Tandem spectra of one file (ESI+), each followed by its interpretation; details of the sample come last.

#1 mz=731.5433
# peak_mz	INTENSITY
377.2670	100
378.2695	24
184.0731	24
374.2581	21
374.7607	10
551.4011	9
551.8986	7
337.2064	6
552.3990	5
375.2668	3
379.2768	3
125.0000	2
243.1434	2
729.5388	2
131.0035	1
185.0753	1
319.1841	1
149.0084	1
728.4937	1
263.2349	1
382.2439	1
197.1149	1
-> The ion is C42H76NaO8+. Retention time: 543 s.
Fragment ions: 184.0731 C9H12O4+•

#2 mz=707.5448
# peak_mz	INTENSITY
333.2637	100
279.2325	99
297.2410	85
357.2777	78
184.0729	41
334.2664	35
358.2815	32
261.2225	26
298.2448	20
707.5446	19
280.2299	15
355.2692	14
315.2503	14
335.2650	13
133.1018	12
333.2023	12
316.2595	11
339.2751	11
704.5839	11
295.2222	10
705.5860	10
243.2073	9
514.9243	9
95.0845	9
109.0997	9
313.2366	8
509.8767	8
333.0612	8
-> Not annotated. Retention time: 546 s.

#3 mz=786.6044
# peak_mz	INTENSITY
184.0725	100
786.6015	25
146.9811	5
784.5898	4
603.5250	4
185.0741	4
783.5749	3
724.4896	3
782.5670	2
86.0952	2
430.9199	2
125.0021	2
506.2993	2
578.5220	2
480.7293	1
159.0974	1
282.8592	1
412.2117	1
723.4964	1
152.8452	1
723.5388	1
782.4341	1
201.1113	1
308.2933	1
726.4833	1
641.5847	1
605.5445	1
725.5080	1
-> The ion is C44H85NO8P+. Likely class: Glycerophospholipids. Retention time: 556 s.
Fragment ions: 184.0725 C5H15NO4P+ | 786.6015 C44H85NO8P+ precursor

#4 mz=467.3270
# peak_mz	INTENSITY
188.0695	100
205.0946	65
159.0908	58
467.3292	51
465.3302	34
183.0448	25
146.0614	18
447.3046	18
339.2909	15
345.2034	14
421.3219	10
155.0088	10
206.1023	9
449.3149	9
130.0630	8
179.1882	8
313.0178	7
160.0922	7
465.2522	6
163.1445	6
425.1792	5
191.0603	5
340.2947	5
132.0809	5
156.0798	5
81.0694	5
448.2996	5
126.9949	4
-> C29H43N2O3+; most likely C29H42N2O3 as [M+H]+. No structure assigned. Retention time: 571 s.
Fragment ions: 81.0694 C6H9+ | 132.0809 C9H10N+ | 156.0798 C11H10N+ | 159.0908 C10H11N2+ | 163.1445 C7H19N2O2+ | 183.0448 C12H7O2+ | 188.0695 C11H10NO2+ | 191.0603 C13H7N2+ | 421.3219 C28H41N2O+ | 449.3149 C29H41N2O2+ | 467.3292 C29H43N2O3+ precursor

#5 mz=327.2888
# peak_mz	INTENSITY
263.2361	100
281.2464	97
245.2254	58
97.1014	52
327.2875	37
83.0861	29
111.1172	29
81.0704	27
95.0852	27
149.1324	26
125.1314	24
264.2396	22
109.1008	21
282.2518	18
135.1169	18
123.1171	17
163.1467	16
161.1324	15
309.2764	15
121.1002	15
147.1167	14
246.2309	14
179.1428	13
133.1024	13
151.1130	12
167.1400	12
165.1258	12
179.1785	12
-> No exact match. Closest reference: FA 18:2 ethyl ester ([M+H]+ 309.2788), shifted by +18.0106 (+H2O). That gives C20H39O3+. Probably water added: a hydrated form, or a less dehydrated ion of the same compound; the site is not known. Treat the relationship as a lead only. Retention time: 577 s.
Fragment ions: 81.0704 C6H9+ | 83.0861 C6H11+ | 95.0852 C7H11+ | 97.1014 C7H13+ | 109.1008 C8H13+ | 111.1172 C8H15+ | 121.1002 C9H13+ | 123.1171 C9H15+ | 125.1314 C9H17+ | 135.1169 C10H15+ | 147.1167 C11H15+ | 149.1324 C11H17+ | 161.1324 C12H17+ | 179.1428 C12H19O+ | 179.1785 C13H23+ | 245.2254 C18H29+ | 263.2361 C18H31O+ | 281.2464 C18H33O2+ | 309.2764 C20H37O2+ | 327.2875 C20H39O3+ precursor

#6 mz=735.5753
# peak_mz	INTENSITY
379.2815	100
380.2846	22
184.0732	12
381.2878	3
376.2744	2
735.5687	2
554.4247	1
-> The ion is C42H80NaO8+. Likely class: Glycerolipids. Retention time: 591 s.
Fragment ions: 184.0732 C9H12O4+• | 735.5687 C42H80NaO8+ precursor

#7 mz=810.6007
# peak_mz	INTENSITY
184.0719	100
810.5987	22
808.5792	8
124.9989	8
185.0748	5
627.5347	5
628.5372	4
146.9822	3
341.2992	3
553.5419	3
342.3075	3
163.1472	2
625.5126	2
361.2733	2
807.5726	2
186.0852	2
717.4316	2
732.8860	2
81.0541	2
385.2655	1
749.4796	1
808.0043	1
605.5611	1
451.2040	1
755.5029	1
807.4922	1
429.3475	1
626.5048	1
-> C46H85NO8P+; most likely C46H84NO8P as [M+H]+. No structure assigned. Retention time: 614 s.
Fragment ions: 124.9989 C2H6O4P+ | 184.0719 C5H15NO4P+ | 627.5347 C41H71O4+ | 810.5987 C46H85NO8P+ precursor

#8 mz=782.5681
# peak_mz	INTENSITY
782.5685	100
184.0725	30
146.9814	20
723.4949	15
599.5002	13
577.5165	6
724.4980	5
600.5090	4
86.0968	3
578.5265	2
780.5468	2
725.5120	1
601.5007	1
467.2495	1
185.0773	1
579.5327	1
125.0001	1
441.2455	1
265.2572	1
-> The ion is C42H82NNaO8P+. Likely class: Glycerophospholipids. Retention time: 630 s.
Fragment ions: 86.0968 C5H12N+ | 146.9814 C2H5NaO4P+ | 723.4949 C39H73NaO8P+ | 782.5685 C42H82NNaO8P+ precursor

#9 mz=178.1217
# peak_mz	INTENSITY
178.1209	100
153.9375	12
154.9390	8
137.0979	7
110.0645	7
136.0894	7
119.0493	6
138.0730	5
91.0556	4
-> No confident match or formula. Retention time: 702 s.

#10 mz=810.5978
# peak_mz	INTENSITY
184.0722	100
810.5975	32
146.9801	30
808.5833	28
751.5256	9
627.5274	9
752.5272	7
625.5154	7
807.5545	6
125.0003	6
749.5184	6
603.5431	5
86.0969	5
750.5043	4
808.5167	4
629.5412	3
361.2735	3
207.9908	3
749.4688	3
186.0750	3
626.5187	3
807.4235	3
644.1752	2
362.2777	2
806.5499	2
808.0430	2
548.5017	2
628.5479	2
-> The ion is C44H86NNaO8P+. Likely class: Glycerophospholipids. Retention time: 730 s.
Fragment ions: 86.0969 C5H12N+ | 751.5256 C41H77NaO8P+ | 810.5975 C44H86NNaO8P+ precursor

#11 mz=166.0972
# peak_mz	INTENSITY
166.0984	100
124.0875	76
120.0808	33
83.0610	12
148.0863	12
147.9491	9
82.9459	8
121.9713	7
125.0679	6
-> C8H12N3O+; most likely C8H11N3O as [M+H]+. No structure assigned. Likely class: Organonitrogen compounds. Retention time: 798 s.
Fragment ions: 83.0610 C4H7N2+ | 124.0875 C6H10N3+ | 148.0863 C8H10N3+ | 166.0984 C8H12N3O+ precursor
Ranked candidates for C8H11N3O [M+H]+: N-(4,6-dimethylpyrimidin-2-yl)acetamide, CC(=O)Nc1nc(C)cc(C)n1: 0.05 | N-(2,5-dimethylpyrimidin-4-yl)acetamide, CC(=O)Nc1nc(C)ncc1C (in silico): 0.05 | something else: 0.90

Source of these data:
Species: Mus musculus
Instrument: maXis
Preparation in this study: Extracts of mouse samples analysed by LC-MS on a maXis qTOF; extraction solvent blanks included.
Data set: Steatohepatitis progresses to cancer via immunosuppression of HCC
Keywords: HCC, NAFLD, NASH
MassIVE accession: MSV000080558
